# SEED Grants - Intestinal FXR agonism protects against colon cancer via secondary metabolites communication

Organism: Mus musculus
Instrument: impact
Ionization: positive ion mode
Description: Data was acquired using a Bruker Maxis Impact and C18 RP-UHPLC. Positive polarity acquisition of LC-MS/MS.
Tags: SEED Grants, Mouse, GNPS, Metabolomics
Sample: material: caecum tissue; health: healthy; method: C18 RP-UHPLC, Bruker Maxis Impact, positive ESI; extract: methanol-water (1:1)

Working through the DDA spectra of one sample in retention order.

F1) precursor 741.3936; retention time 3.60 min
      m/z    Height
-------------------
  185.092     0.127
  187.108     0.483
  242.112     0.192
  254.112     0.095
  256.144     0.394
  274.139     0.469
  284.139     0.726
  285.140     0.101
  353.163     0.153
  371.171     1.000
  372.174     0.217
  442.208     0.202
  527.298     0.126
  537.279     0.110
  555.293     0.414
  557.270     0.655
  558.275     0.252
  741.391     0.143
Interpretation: Ion C36H53N8O9+, likely [M+H]+ of C36H52N8O9; structure open. Likely class: Polypeptides.
Structure candidates for C36H52N8O9 [M+H]+, most likely first: CCC(C)C(NC(=O)C(C)N)C(=O)N1CCCC1C(=O)NC(Cc1c[nH]c2ccccc12)C(=O)NC(CO)C(=O)N1CCCC1C(=O)NC(C)C(=O)O (in silico), p=0.12; other, p=0.88
Peak formulas, by exact mass: 741.391 C36H53N8O9+ precursor; 284.139 C16H18N3O2+; 256.144 C15H18N3O+; 187.108 C8H15N2O3+; 185.092 C8H13N2O3+

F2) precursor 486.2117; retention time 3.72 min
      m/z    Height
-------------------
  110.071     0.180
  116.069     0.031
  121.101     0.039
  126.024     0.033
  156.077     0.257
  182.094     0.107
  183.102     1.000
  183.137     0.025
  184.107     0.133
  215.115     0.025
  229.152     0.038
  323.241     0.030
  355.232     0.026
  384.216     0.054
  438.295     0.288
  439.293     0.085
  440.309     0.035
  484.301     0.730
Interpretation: No confident match or formula.

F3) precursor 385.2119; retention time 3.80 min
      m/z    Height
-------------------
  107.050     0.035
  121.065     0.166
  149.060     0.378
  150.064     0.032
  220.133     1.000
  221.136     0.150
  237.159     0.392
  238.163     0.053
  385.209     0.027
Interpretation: Ion formula C22H29N2O4+; adduct and structure open.
Peak formulas, by exact mass: 385.209 C22H29N2O4+ precursor; 237.159 C13H21N2O2+; 220.133 C13H18NO2+; 149.060 C9H9O2+; 121.065 C8H9O+

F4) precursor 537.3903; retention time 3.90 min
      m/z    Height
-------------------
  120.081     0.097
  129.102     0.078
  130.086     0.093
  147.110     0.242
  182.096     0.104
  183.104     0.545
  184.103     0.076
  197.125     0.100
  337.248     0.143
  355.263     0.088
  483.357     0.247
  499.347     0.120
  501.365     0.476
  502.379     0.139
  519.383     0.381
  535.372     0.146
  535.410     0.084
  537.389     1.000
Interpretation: Ion C30H53N2O6+, likely [M+H]+ of C30H52N2O6; structure open. Likely class: Steroids and steroid derivatives.
Peak formulas, by exact mass: 537.389 C30H53N2O6+ precursor; 519.383 C30H51N2O5+; 501.365 C30H49N2O4+; 483.357 C30H47N2O3+; 337.248 C19H33N2O3+; 182.096 C13H12N+; 130.086 C6H12NO2+; 129.102 C6H13N2O+; 120.081 C8H10N+

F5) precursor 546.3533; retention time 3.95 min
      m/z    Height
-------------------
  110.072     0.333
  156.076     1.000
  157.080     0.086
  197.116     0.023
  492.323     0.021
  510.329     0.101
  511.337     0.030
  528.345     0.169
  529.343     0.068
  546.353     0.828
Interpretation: Ion C30H48N3O6+, likely [M+H]+ of C30H47N3O6; structure open. Likely class: Steroids and steroid derivatives.
Structure candidates for C30H47N3O6 [M+H]+, most likely first: His-CA, CC(CCC(=O)NC(Cc1cnc[nH]1)C(=O)O)C1CCC2C3C(O)CC4CC(O)CCC4(C)C3CC(O)C12C, p=0.14; His-bMCA, CC(CCC(=O)NC(Cc1cnc[nH]1)C(=O)O)C1CCC2C3C(O)C(O)C4CC(O)CCC4(C)C3CCC12C (in silico), p=0.08; other, p=0.78
Peak formulas, by exact mass: 546.353 C30H48N3O6+ precursor; 528.345 C30H46N3O5+; 510.329 C30H44N3O4+; 156.076 C6H10N3O2+; 110.072 C5H8N3+

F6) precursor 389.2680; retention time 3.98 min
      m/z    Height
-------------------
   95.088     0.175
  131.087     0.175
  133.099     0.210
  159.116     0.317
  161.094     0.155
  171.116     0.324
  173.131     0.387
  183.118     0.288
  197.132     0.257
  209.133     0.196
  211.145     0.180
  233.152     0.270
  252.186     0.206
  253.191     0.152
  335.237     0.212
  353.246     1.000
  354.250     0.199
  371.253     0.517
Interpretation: Ion formula C24H37O4+; adduct and structure open. Likely class: Steroids and steroid derivatives.
Peak formulas, by exact mass: 353.246 C24H33O2+; 335.237 C24H31O+; 233.152 C15H21O2+; 209.133 C16H17+; 197.132 C15H17+; 183.118 C14H15+; 173.131 C13H17+; 171.116 C13H15+; 161.094 C11H13O+; 159.116 C12H15+; 131.087 C10H11+

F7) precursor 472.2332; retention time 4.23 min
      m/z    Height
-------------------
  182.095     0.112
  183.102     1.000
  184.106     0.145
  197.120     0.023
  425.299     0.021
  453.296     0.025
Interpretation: Unknown.

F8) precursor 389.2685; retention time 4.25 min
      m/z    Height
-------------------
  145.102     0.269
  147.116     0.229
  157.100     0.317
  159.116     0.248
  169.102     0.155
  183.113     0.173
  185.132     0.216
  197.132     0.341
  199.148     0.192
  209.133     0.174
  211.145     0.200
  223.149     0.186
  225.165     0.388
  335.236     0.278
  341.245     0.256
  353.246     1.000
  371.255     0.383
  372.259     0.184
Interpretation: Ion C24H37O4+, likely [M+H-2H2O]+ of C24H40O6; structure open.
Structure candidates, most likely first: CC(CCC(=O)O)C1CCC2C3C(O)CC4CC(O)CCC4(C)C3CC(O)C12CO as [M+H-2H2O]+ (in silico), p=0.12; CC(CCC(=O)O)C1CCC2C3C(O)CC4CC(O)CCC4(CO)C3CC(O)C12C as [M+H-2H2O]+, p=0.08; 3beta,7alpha,12alpha-Trihydroxychol-5-en-24-oic Acid, CC(CCC(=O)O)C1CCC2C3C(O)C=C4CC(O)CCC4(C)C3CC(O)C12C as [M+H-H2O]+, p=0.06; CC(CCC(=O)O)C1CCC2C3C(O)C(O)C4CC(O)CCC4(C)C3CC(O)C12C as [M+H-2H2O]+, p=0.04; other, p=0.70
Peak formulas, by exact mass: 371.255 C24H35O3+; 353.246 C24H33O2+; 341.245 C23H33O2+; 335.236 C24H31O+; 225.165 C17H21+; 209.133 C16H17+; 199.148 C15H19+; 197.132 C15H17+; 185.132 C14H17+; 169.102 C13H13+; 159.116 C12H15+; 157.100 C12H13+; 147.116 C11H15+; 145.102 C11H13+

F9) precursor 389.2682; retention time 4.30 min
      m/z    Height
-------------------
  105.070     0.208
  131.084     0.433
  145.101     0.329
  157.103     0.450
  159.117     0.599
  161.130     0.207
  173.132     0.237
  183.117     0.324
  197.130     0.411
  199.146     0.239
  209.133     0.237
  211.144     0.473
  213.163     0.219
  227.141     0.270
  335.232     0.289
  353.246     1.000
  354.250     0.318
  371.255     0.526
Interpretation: Ion formula C24H37O4+; adduct and structure open. Likely class: Steroids and steroid derivatives.
Peak formulas, by exact mass: 371.255 C24H35O3+; 353.246 C24H33O2+; 227.141 C16H19O+; 213.163 C16H21+; 209.133 C16H17+; 199.146 C15H19+; 197.130 C15H17+; 183.117 C14H15+; 173.132 C13H17+; 159.117 C12H15+; 145.101 C11H13+; 131.084 C10H11+; 105.070 C8H9+

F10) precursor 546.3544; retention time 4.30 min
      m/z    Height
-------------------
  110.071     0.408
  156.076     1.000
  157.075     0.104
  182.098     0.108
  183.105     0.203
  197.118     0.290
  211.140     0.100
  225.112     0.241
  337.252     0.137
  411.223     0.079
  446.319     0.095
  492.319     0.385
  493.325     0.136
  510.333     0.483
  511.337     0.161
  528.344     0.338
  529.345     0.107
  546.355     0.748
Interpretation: Tentative: His-CA (C30H47N3O6, [M+H]+), CC(CCC(=O)NC(Cc1c[nH]cn1)C(=O)O)C1CCC2C3C(O)CC4CC(O)CCC4(C)C3CC(O)C12C, or a close isomer. Could also be His-bMCA (CC(CCC(=O)NC(Cc1c[nH]cn1)C(=O)O)C1CCC2C3C(O)C(O)C4CC(O)CCC4(C)C3CCC12C).
Peak formulas, by exact mass: 546.355 C30H48N3O6+ precursor; 528.344 C30H46N3O5+; 510.333 C30H44N3O4+; 493.325 C27H45N2O6+; 492.319 C30H42N3O3+; 337.252 C24H33O+; 157.075 C10H9N2+; 156.076 C6H10N3O2+; 110.071 C5H8N3+

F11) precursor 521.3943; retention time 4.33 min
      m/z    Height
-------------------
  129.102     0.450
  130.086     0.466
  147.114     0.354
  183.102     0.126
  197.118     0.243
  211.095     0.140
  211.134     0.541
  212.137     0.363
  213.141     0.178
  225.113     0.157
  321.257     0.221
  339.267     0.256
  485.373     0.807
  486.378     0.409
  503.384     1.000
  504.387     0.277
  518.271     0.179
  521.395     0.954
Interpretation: Formula C30H52N2O5, ion [M+H]+. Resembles Lys-CDCA (CC12CCC(O)CC1CC(O)C1C2CCC2(C)C(C(C)CCC(=O)NC(CCCCN)C(=O)O)CCC12) but not peak for peak; possibly an isomer. The isomer Lys-HDCA (CC(CCC(=O)NC(CCCCN)C(=O)O)C1CCC2C3CC(O)C4CC(O)CCC4(C)C3CCC12C) fits about as well.
Peak formulas, by exact mass: 521.395 C30H53N2O5+ precursor; 503.384 C30H51N2O4+; 485.373 C30H49N2O3+; 339.267 C19H35N2O3+; 147.114 C6H15N2O2+; 130.086 C6H12NO2+; 129.102 C6H13N2O+

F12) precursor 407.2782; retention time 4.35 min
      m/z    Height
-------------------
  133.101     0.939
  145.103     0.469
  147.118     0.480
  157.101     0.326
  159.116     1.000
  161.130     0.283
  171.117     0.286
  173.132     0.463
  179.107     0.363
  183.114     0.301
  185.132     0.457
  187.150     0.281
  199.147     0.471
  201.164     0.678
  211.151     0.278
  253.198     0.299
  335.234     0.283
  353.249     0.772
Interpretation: Level 3: related to the [M+H-H2O]+ ion of 3a,4b,7a-trihydroxy-5b-cholanoic acid, CC(CCC(=O)O)C1CCC2C3C(O)CC4C(O)C(O)CCC4(C)C3CCC12C, with +O (+15.9949 Da). (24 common, 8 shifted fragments) That gives C24H39O5+. Treat the relationship as a lead only.
Peak formulas, by exact mass: 353.249 C24H33O2+; 335.234 C24H31O+; 201.164 C15H21+; 199.147 C15H19+; 187.150 C14H19+; 185.132 C14H17+; 179.107 C11H15O2+; 173.132 C13H17+; 171.117 C13H15+; 159.116 C12H15+; 157.101 C12H13+; 147.118 C11H15+; 145.103 C11H13+; 133.101 C10H13+

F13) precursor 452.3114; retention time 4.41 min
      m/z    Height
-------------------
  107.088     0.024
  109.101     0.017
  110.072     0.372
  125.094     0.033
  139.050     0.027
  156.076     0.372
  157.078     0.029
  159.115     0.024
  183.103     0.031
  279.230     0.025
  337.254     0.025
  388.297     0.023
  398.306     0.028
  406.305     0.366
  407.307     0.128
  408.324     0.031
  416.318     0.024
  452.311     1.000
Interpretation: Ion C24H42N3O5+, likely [M+H]+ of C24H41N3O5; structure open. Likely class: Carboxylic acids and derivatives.
Structure candidates for C24H41N3O5 [M+H]+, most likely first: O=C(O)CCCCCCCCCCCCCCCCC(=O)NC(Cc1cnc[nH]1)C(=O)O (in silico), p=0.12; O=C(CCCCCCCC1OC1CCCCCCCCO)NC(Cc1cnc[nH]1)C(=O)O (in silico), p=0.04; other, p=0.84
Peak formulas, by exact mass: 452.311 C24H42N3O5+ precursor; 408.324 C23H42N3O3+; 406.305 C23H40N3O3+; 388.297 C23H38N3O2+; 159.115 C12H15+; 156.076 C6H10N3O2+; 139.050 C6H7N2O2+; 110.072 C5H8N3+; 109.101 C8H13+

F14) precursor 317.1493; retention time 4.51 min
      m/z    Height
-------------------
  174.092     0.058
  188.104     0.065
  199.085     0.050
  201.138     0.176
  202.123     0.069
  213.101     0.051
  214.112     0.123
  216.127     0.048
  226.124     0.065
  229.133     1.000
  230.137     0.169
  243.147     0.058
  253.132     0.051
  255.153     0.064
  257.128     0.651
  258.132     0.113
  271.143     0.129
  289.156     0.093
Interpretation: Ion C17H21N2O4+, likely [M+H]+ of C17H20N2O4; structure open.
Peak formulas, by exact mass: 289.156 C16H21N2O3+; 271.143 C16H19N2O2+; 257.128 C15H17N2O2+; 253.132 C16H17N2O+; 243.147 C15H19N2O+; 229.133 C14H17N2O+; 226.124 C15H16NO+; 213.101 C13H13N2O+; 202.123 C13H16NO+; 201.138 C13H17N2+; 199.085 C12H11N2O+; 174.092 C11H12NO+

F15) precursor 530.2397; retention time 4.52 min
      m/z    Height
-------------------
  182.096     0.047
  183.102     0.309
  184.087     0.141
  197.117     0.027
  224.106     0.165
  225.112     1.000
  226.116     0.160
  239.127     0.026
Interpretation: Unknown.

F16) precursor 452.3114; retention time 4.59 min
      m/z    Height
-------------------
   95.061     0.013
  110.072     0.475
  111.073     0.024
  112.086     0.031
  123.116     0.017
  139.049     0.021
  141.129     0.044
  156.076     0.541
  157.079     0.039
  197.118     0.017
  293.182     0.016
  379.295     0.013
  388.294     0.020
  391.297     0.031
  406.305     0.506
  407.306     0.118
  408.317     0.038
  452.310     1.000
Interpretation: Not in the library, but it fragments like *NC(Cc1ncc[nH]1)C(=O)O with * = one 18:2 acyl chain offset by +34.0055 = +H2O2. (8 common, 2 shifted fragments) So [M+H]+ of C24H41N3O5. Treat the relationship as a lead only.
Peak formulas, by exact mass: 452.310 C24H42N3O5+ precursor; 406.305 C23H40N3O3+; 156.076 C6H10N3O2+; 112.086 C5H10N3+; 110.072 C5H8N3+; 95.061 C5H7N2+

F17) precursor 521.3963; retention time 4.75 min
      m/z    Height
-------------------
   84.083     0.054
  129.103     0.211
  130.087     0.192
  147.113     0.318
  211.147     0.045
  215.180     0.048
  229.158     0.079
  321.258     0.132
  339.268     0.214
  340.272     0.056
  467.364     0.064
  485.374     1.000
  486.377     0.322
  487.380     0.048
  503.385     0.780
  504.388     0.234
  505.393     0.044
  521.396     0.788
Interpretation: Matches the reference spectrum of Lys-DCA. Formula C30H52N2O5, ion [M+H]+, structure CC(CCC(=O)NC(CCCCN)C(=O)O)C1CCC2C3CCC4CC(O)CCC4(C)C3CC(O)C12C. The isomer Lys-CDCA (CC(CCC(=O)NC(CCCCN)C(=O)O)C1CCC2C3C(O)CC4CC(O)CCC4(C)C3CCC12C) fits about as well.
Peak formulas, by exact mass: 521.396 C30H53N2O5+ precursor; 503.385 C30H51N2O4+; 485.374 C30H49N2O3+; 467.364 C30H47N2O2+; 229.158 C16H21O+; 215.180 C16H23+; 211.147 C16H19+; 147.113 C6H15N2O2+; 130.087 C6H12NO2+; 129.103 C6H13N2O+

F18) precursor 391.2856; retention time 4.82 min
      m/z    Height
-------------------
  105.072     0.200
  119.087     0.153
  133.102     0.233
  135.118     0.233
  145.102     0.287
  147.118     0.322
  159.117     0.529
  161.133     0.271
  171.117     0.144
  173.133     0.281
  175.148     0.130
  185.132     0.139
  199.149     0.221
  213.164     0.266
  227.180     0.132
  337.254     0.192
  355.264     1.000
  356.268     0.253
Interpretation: Ion C24H39O4+, likely [M+H]+ of C24H38O4; structure open. Likely class: Steroids and steroid derivatives.
Structure candidates, most likely first: CC(CCC(=O)O)C1CCC2C3CC(=O)C4CC(O)CCC4(C)C3CCC12C as [M+H]+, p=0.16; 3beta,7beta-Dihydroxychol-5-en-24-oic Acid, CC(CCC(=O)O)C1CCC2C3C(O)C=C4CC(O)CCC4(C)C3CCC12C as [M+H]+, p=0.06; Muricholic acid, CC(CCC(=O)O)C1CCC2C3C(O)C(O)C4CC(O)CCC4(C)C3CCC12C as [M+H-H2O]+, p=0.04; 12alpha-hydroxy-3-oxo-5beta-cholan-24-oate, CC(CCC(=O)O)C1CCC2C3CCC4CC(=O)CCC4(C)C3CC(O)C12C as [M+H]+, p=0.04; other, p=0.70
Peak formulas, by exact mass: 355.264 C24H35O2+; 337.254 C24H33O+; 227.180 C17H23+; 213.164 C16H21+; 199.149 C15H19+; 185.132 C14H17+; 175.148 C13H19+; 173.133 C13H17+; 171.117 C13H15+; 161.133 C12H17+; 159.117 C12H15+; 147.118 C11H15+; 145.102 C11H13+; 135.118 C10H15+; 133.102 C10H13+; 119.087 C9H11+

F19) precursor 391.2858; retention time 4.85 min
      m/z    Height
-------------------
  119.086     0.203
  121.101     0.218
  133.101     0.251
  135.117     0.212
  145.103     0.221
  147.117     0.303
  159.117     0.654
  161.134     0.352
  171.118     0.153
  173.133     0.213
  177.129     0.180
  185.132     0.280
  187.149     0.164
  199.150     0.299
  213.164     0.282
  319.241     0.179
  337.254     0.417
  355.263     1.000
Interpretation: Ion C24H39O4+, likely [M+H]+ of C24H38O4; structure open. Likely class: Steroids and steroid derivatives.
Structure candidates, most likely first: CC(CCC(=O)O)C1CCC2C3CC(=O)C4CC(O)CCC4(C)C3CCC12C as [M+H]+, p=0.16; 3beta,7beta-Dihydroxychol-5-en-24-oic Acid, CC(CCC(=O)O)C1CCC2C3C(O)C=C4CC(O)CCC4(C)C3CCC12C as [M+H]+, p=0.06; Muricholic acid, CC(CCC(=O)O)C1CCC2C3C(O)C(O)C4CC(O)CCC4(C)C3CCC12C as [M+H-H2O]+, p=0.04; 12alpha-hydroxy-3-oxo-5beta-cholan-24-oate, CC(CCC(=O)O)C1CCC2C3CCC4CC(=O)CCC4(C)C3CC(O)C12C as [M+H]+, p=0.04; other, p=0.70
Peak formulas, by exact mass: 355.263 C24H35O2+; 337.254 C24H33O+; 319.241 C24H31+; 213.164 C16H21+; 199.150 C15H19+; 187.149 C14H19+; 185.132 C14H17+; 173.133 C13H17+; 171.118 C13H15+; 161.134 C12H17+; 159.117 C12H15+; 147.117 C11H15+; 135.117 C10H15+; 133.101 C10H13+; 121.101 C9H13+; 119.086 C9H11+

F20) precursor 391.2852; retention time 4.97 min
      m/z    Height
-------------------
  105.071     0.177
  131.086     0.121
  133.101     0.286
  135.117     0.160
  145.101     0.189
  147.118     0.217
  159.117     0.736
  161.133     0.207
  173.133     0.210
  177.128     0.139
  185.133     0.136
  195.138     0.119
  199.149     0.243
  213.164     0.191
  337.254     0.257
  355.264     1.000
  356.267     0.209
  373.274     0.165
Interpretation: Ion formula C24H39O4+; adduct and structure open. Likely class: Steroids and steroid derivatives.
Peak formulas, by exact mass: 373.274 C24H37O3+; 355.264 C24H35O2+; 337.254 C24H33O+; 213.164 C16H21+; 199.149 C15H19+; 195.138 C12H19O2+; 185.133 C14H17+; 177.128 C12H17O+; 173.133 C13H17+; 161.133 C12H17+; 159.117 C12H15+; 147.118 C11H15+; 145.101 C11H13+; 135.117 C10H15+; 133.101 C10H13+; 131.086 C10H11+; 105.071 C8H9+

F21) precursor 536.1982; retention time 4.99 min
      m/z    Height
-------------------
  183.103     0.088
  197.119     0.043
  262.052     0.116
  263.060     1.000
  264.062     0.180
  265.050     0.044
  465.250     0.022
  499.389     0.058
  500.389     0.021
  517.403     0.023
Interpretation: Not annotated.

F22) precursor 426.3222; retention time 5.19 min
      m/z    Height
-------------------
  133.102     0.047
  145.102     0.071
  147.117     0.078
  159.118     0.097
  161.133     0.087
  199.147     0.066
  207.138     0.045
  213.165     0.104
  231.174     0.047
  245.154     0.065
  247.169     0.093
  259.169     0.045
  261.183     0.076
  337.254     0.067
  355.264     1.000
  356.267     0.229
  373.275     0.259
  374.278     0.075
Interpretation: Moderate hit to cholic acid, CC(CCC(=O)O)C1CCC2C3C(O)CC4CC(O)CCC4(C)C3CC(O)C12C; C24H40O5 as [M+NH4]+. The formula is firmer than the structure. Compound class: Steroids and steroid derivatives.
Peak formulas, by exact mass: 373.275 C24H37O3+; 355.264 C24H35O2+; 337.254 C24H33O+; 213.165 C16H21+; 199.147 C15H19+; 161.133 C12H17+; 159.118 C12H15+; 147.117 C11H15+; 145.102 C11H13+; 133.102 C10H13+

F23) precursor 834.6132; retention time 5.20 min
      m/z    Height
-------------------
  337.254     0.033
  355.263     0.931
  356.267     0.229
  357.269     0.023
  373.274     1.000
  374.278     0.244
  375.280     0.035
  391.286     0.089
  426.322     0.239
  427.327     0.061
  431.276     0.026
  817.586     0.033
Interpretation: Ion formula C48H84NO10+; adduct and structure open. Likely class: Steroids and steroid derivatives.
Peak formulas, by exact mass: 426.322 C24H44NO5+; 391.286 C24H39O4+; 373.274 C24H37O3+; 355.263 C24H35O2+

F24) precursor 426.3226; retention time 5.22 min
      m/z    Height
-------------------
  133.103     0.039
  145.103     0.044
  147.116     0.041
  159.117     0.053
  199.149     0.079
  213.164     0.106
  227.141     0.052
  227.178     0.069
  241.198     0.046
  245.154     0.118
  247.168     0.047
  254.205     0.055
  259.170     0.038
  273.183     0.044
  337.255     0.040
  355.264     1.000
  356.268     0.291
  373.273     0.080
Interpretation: [M+NH4]+ of C24H40O5. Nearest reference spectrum cholic acid, CC(CCC(=O)O)C1CCC2C3C(O)CC4CC(O)CCC4(C)C3CC(O)C12C; the fit is partial, so an isomer is as likely. Compound class: Lipids and lipid-like molecules / Steroids and steroid derivatives. Co-elutes with F23, which gives this ion as a fragment: possibly formed in the source.
Peak formulas, by exact mass: 373.273 C24H37O3+; 355.264 C24H35O2+; 337.255 C24H33O+; 227.178 C17H23+; 227.141 C16H19O+; 213.164 C16H21+; 199.149 C15H19+; 159.117 C12H15+; 147.116 C11H15+

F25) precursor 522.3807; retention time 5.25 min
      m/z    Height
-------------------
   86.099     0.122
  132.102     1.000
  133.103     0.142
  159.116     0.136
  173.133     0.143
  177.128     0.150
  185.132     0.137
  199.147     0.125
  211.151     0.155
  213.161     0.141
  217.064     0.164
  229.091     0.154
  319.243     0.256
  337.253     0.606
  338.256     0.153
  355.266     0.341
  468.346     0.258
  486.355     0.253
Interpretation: Ion C30H52NO6+, likely [M+H]+ of C30H51NO6; structure open. Likely class: Steroids and steroid derivatives.
Structure candidates for C30H51NO6 [M+H]+, most likely first: CC(C)CC(NC(=O)CCC(C)C1CCC2C3C(O)C(O)C4CC(O)CCC4(C)C3CCC12C)C(=O)O (in silico), p=0.21; other, p=0.79
Peak formulas, by exact mass: 486.355 C30H48NO4+; 468.346 C30H46NO3+; 217.064 C16H9O+; 213.161 C16H21+; 199.147 C15H19+; 185.132 C14H17+; 177.128 C12H17O+; 173.133 C13H17+; 159.116 C12H15+; 132.102 C6H14NO2+

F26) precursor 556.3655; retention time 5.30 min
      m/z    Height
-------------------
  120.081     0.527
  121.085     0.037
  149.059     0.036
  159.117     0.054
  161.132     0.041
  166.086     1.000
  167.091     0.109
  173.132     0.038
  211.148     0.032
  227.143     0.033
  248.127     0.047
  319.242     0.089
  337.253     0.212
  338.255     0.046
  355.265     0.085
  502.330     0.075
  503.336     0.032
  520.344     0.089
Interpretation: [M+H]+ of C33H49NO6: Phe-CA, CC(CCC(=O)NC(Cc1ccccc1)C(=O)O)C1CCC2C3C(O)CC4CC(O)CCC4(C)C3CC(O)C12C, or an isomer much like it. Likely class: Steroids and steroid derivatives.
Peak formulas, by exact mass: 520.344 C33H46NO4+; 502.330 C33H44NO3+; 355.265 C24H35O2+; 337.253 C24H33O+; 319.242 C24H31+; 248.127 C14H18NO3+; 166.086 C9H12NO2+; 161.132 C12H17+; 159.117 C12H15+; 120.081 C8H10N+

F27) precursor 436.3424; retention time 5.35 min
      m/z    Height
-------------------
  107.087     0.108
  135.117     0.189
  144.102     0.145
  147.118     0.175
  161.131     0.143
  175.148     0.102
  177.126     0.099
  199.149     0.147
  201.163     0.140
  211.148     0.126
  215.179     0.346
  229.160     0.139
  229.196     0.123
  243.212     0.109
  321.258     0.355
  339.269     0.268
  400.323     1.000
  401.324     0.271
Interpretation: Ion C26H46NO4+, likely [M+H]+ of C26H45NO4; structure open.
Structure candidates for C26H45NO4 [M+H]+, most likely first: CC(CCC(=O)OCCN)C1CCC2C3CCC4CC(O)CCC4(C)C3CC(O)C12C (in silico), p=0.21; other, p=0.79
Peak formulas, by exact mass: 400.323 C26H42NO2+; 339.269 C24H35O+; 321.258 C24H33+; 243.212 C18H27+; 229.196 C17H25+; 229.160 C16H21O+; 215.179 C16H23+; 211.148 C16H19+; 201.163 C15H21+; 199.149 C15H19+; 177.126 C12H17O+; 175.148 C13H19+; 161.131 C12H17+; 147.118 C11H15+; 144.102 C7H14NO2+; 135.117 C10H15+; 107.087 C8H11+

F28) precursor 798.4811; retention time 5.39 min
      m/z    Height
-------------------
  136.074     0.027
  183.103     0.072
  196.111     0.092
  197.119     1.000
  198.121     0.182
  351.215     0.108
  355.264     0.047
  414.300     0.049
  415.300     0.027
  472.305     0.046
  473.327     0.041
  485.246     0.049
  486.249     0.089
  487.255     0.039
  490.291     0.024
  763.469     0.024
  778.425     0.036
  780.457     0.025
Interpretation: No confident match or formula.

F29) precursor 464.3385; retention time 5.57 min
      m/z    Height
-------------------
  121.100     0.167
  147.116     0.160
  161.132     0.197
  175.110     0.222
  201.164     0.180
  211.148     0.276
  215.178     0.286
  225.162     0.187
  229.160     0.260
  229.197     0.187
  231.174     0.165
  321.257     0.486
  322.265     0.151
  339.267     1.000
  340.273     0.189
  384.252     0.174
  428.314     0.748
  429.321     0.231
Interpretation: Formula C27H45NO5, ion [M+H]+. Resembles Ala-DCA (C12CCC(C(C)CCC(=O)NC(C)C(=O)O)C1(C)C(O)CC1C2CCC2CC(O)CCC21C) but not peak for peak; possibly an isomer. The isomer CC(CCC(=O)N(C)CC(=O)O)C1CCC2C3CCC4CC(O)CCC4(C)C3CC(O)C12C fits about as well.
Peak formulas, by exact mass: 428.314 C27H42NO3+; 339.267 C24H35O+; 321.257 C24H33+; 231.174 C16H23O+; 229.197 C17H25+; 229.160 C16H21O+; 225.162 C17H21+; 215.178 C16H23+; 211.148 C16H19+; 201.164 C15H21+; 161.132 C12H17+; 147.116 C11H15+; 121.100 C9H13+
